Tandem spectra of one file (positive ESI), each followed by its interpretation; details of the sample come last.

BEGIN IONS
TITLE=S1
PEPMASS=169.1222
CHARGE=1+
133.1011 100 C10H13+ (loss of 2 H2O)
109.1012 58 C8H13+ (loss of C2H4O2)
151.1118 46 C10H15O+ (loss of H2O)
107.0855 37 C8H11+ (loss of C2H6O2)
105.0699 29 C8H9+ (loss of C2H8O2)
81.0700 26 C6H9+ (loss of C4H8O2)
109.0648 22 C7H9O+ (loss of C3H8O)
91.0542 20 C7H7+ (loss of C3H10O2)
123.0803 17 C8H11O+ (loss of C2H6O)
93.0699 11 C7H9+ (loss of C3H8O2)
123.1167 9 C9H15+ (loss of CH2O2)
79.0544 7 C6H7+ (loss of C4H10O2)
169.1216 7 C10H17O2+ (precursor)
END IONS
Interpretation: The ion is C10H17O2+. Estimated probability 1.00. RT 9.5 min.

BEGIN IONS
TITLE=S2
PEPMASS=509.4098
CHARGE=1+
509.4098 100 C33H53N2O2+ (precursor)
155.1543 48 C9H19N2+
86.0965 41 C5H12N+
84.0809 19 C5H10N+
465.4201 15 C32H53N2+ (loss of CO2)
138.1277 12 C9H16N+
491.3986 7 C33H51N2O+ (loss of H2O)
83.0857 4 C6H11+
211.1804 4 C12H23N2O+
145.1014 3 C11H13+
70.0654 3 C4H8N+
160.1120 3 C11H14N+
254.1895 3 C18H24N+
197.1323 3 C15H17+
END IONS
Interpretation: The ion is C33H53N2O2+. Estimated probability 0.97. RT 9.4 min.

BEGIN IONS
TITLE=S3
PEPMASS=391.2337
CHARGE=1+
136.0757 100 C8H10NO+
72.0810 91 C4H10N+
235.1440 28 C13H19N2O2+ (loss of C7H12N2O2)
129.1022 26 C6H13N2O+
221.0921 17 C11H13N2O3+ (loss of C9H18N2O)
247.1438 14 C14H19N2O2+ (loss of C6H12N2O2)
126.1277 14 C8H16N+
148.0756 12 C9H10NO+
83.0856 12 C6H11+
263.1387 9 C14H19N2O3+ (loss of C6H12N2O)
275.1387 9 C15H19N2O3+ (loss of C5H12N2O)
190.1226 8 C12H16NO+
320.1606 7 C16H22N3O4+ (loss of C4H9N)
289.1907 5 C17H25N2O2+ (loss of C3H6N2O2)
END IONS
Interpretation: Likely formula C20H30N4O4 ([M+H]+, ion C20H31N4O4+). Estimated probability 0.96. RT 9.5 min.

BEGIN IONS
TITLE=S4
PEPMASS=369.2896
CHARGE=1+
369.2901 100 C24H37N2O+ (precursor)
86.0965 42 C5H12N+
119.0491 38 C8H7O+
352.2636 19 C24H34NO+ (loss of NH3)
133.1011 15 C10H13+
84.0808 14 C5H10N+
173.0961 11 C12H13O+ (loss of C12H24N2)
267.1740 11 C19H23O+ (loss of C5H14N2)
284.2004 10 C19H26NO+ (loss of C5H11N)
171.0804 9 C12H11O+ (loss of C12H26N2)
105.0699 8 C8H9+
138.1277 5 C9H16N+
70.0654 4 C4H8N+
91.0542 4 C7H7+
END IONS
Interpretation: The ion is C24H37N2O+. Estimated probability 0.96. RT 9.5 min.

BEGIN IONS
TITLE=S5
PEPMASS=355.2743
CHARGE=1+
355.2746 100 C23H35N2O+ (precursor)
119.0492 63 C8H7O+
72.0810 54 C4H10N+
338.2475 46 C23H32NO+ (loss of NH3)
133.1012 21 C10H13+
284.2005 20 C19H26NO+ (loss of C4H9N)
267.1740 19 C19H23O+ (loss of C4H12N2)
171.0804 18 C12H11O+ (loss of C11H24N2)
173.0962 17 C12H13O+ (loss of C11H22N2)
105.0699 11 C8H9+
239.1430 8 C17H19O+ (loss of C6H16N2)
70.0654 6 C4H8N+
91.0542 6 C7H7+
155.0856 5 C12H11+
END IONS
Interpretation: Likely formula C23H34N2O ([M+H]+, ion C23H35N2O+). Estimated probability 0.78. RT 9.5 min.

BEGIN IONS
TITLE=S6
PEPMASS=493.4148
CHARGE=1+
493.4151 100 C33H53N2O+ (precursor)
86.0965 11 C5H12N+
353.2588 11 C23H33N2O+ (loss of C10H20)
84.0809 5 C5H10N+
408.3260 4 C28H42NO+ (loss of C5H11N)
368.2825 4 C24H36N2O+•
124.1122 3 C8H14N+
475.4051 3 C33H51N2+ (loss of H2O)
476.3885 2 C33H50NO+ (loss of NH3)
141.1385 2 C8H17N2+
268.1685 2 C18H22NO+
336.2319 2 C23H30NO+ (loss of C10H23N)
314.2337 1
478.3919 1 C32H50N2O+•
END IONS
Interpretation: Best ion formula, uncertain: C33H53N2O+. Estimated probability 0.88. RT 9.5 min.

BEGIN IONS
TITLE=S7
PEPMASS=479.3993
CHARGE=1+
479.3996 100 C32H51N2O+ (precursor)
408.3262 18 C28H42NO+ (loss of C4H9N)
462.3731 13 C32H48NO+ (loss of NH3)
283.1925 12 C19H25NO+•
72.0810 11 C4H10N+
322.2162 10 C22H28NO+ (loss of C10H23N)
268.1690 9 C18H22NO+
339.2426 6 C22H31N2O+ (loss of C10H20)
229.1461 3 C15H19NO+•
337.2393 3 C23H31NO+•
354.2668 3 C23H34N2O+•
162.1276 1 C11H16N+
108.0808 1 C7H10N+
136.0757 1 C8H10NO+
END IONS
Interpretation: The ion is C32H51N2O+. Estimated probability 0.97. RT 9.5 min.

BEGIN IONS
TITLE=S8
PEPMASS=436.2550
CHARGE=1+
72.0810 100 C4H10N+
136.0757 51 C8H10NO+
320.1602 29 C16H22N3O4+ (loss of C5H12N2O)
235.1439 19 C13H19N2O2+
391.2338 16 C20H31N4O4+ (loss of CH3NO)
256.1655 15 C12H22N3O3+ (loss of C9H12N2O2)
221.0922 15 C11H13N2O3+
129.1022 15 C6H13N2O+
263.1389 12 C14H19N2O3+ (loss of C7H15N3O2)
171.1491 10 C9H19N2O+
419.2291 9 C21H31N4O5+ (loss of NH3)
157.0974 8 C7H13N2O2+
193.0971 5 C10H13N2O2+
211.1440 5 C11H19N2O2+
END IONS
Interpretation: Likely formula C21H30N4O5 ([M+NH4]+, ion C21H34N5O5+). Estimated probability 0.91. RT 9.5 min.
Chance of each structure for C21H30N4O5 [M+NH4]+: CC(C)C1NC(=O)CNC(=O)C(Cc2ccc(O)cc2)NC(=O)C(C(C)C)NC1=O (in silico) (17%); CC(C)C1NC(=O)C(Cc2ccc(O)cc2)NC(=O)CNC(=O)C(C(C)C)NC1=O (in silico) (4%); none of these (79%)

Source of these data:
Species: Ampelomyces
Mass spectrometer: Q Exactive
Material: fungal Mycelia
Time: 1 month
Method: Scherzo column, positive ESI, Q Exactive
Extract: methanol-water (1:1)
Project: Tomato Endophyte Positive Mode
